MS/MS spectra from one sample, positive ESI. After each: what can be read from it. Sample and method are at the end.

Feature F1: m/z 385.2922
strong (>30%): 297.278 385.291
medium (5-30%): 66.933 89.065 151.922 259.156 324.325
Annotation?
Likely formula C20H42O5 ([M+Na]+, ion C20H42NaO5+). Class: Organooxygen compounds. This ion alone may not settle the call. Confidence 0.92. RT = 7.1 min.
Peak formulas, by exact mass: 297.278 C19H37O2+; 385.291 C20H42NaO5+ precursor

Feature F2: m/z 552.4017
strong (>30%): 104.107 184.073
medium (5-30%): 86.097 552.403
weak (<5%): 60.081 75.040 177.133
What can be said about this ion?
lysophosphatidylcholine; LPC 20:0; C28H58NO7P; [M+H]+. RT = 7.1 min.
Peak formulas, by exact mass: 60.081 C3H10N+; 86.097 C5H12N+; 104.107 C5H14NO+; 184.073 C5H15NO4P+; 552.403 C28H59NO7P+ precursor

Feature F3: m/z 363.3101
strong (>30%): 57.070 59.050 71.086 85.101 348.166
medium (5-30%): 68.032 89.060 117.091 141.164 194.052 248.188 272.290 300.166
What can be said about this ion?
Likely formula C20H42O5 ([M+H]+, ion C20H43O5+). Class: Organooxygen compounds. Confidence 0.96. RT = 7.1 min.
Possible structures for C20H42O5 [M+H]+ (probability): CCCCCCCCCCOCC(C)OCC(C)OCCOCCO (in silico) 0.15; other 0.85
Peak formulas, by exact mass: 57.070 C4H9+; 59.050 C3H7O+; 71.086 C5H11+; 85.101 C6H13+; 117.091 C6H13O2+; 141.164 C10H21+

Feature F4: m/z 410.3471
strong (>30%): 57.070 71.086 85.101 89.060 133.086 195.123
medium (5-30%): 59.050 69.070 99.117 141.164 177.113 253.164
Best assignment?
Likely formula C21H44O6 ([M+NH4]+, ion C21H48NO6+). Class: Organooxygen compounds. Confidence 0.97. RT = 6.7 min.
Possible structures for C21H44O6 [M+NH4]+ (probability): CCCCCCCCCCOCC(C)OCCOCCOCCOCCO (in silico) 0.09; CCCCCCCCCCOCCCOCCOCCOCCOCCO (in silico) 0.05; other 0.86
Peak formulas, by exact mass: 57.070 C4H9+; 59.050 C3H7O+; 69.070 C5H9+; 71.086 C5H11+; 85.101 C6H13+; 99.117 C7H15+; 141.164 C10H21+; 195.123 C8H19O5+; 253.164 C11H25O6+

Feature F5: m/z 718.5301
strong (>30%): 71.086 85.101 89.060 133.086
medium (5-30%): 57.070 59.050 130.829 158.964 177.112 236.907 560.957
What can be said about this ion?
Likely formula C35H72O13 ([M+NH4]+, ion C35H76NO13+). Class: Organooxygen compounds. Confidence 0.96. RT = 6.6 min.
Possible structures for C35H72O13 [M+NH4]+ (probability): CCCCCCCCCCCOCCOCCOCCOCCOCCOCCOCCOCCOCCOCCOCCOCCO 0.48; other 0.52
Peak formulas, by exact mass: 57.070 C4H9+; 59.050 C3H7O+; 71.086 C5H11+; 85.101 C6H13+; 89.060 C4H9O2+; 133.086 C6H13O3+; 177.112 C8H17O4+

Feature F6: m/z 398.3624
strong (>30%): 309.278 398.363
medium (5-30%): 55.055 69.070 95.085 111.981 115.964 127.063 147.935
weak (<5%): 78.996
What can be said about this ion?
Composition C24H48NO3+; not identified further. Confidence 0.97. RT = 6.8 min.
Peak formulas, by exact mass: 55.055 C4H7+; 69.070 C5H9+; 95.085 C7H11+; 309.278 C20H37O2+; 398.363 C24H48NO3+ precursor

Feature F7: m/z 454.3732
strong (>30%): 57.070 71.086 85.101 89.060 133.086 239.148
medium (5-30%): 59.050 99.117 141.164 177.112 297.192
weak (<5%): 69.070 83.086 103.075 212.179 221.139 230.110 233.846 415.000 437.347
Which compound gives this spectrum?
Likely formula C23H48O7 ([M+NH4]+, ion C23H52NO7+). Class: Organooxygen compounds. Confidence 0.99. RT = 6.7 min.
Possible structures for C23H48O7 [M+NH4]+ (probability): CCCCCCCCCCOCC(C)OCCOCCOCCOCCOCCO (in silico) 0.17; other 0.83
Peak formulas, by exact mass: 57.070 C4H9+; 59.050 C3H7O+; 71.086 C5H11+; 85.101 C6H13+; 89.060 C4H9O2+; 99.117 C7H15+; 133.086 C6H13O3+; 141.164 C10H21+; 177.112 C8H17O4+; 239.148 C10H23O6+; 437.347 C23H49O7+

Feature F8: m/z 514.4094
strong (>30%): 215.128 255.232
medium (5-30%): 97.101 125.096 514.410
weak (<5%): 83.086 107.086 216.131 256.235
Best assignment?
Tentative composition C29H56NO6+. Confidence 0.74. RT = 6.6 min.
Peak formulas, by exact mass: 97.101 C7H13+; 125.096 C8H13O+; 215.128 C11H19O4+; 255.232 C16H31O2+; 514.410 C29H56NO6+ precursor

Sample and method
Instrument: Q Exactive
Preparation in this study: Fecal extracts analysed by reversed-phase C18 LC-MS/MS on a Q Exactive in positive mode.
Run type: medium control
Project: ONR Primary - Rat - fecal
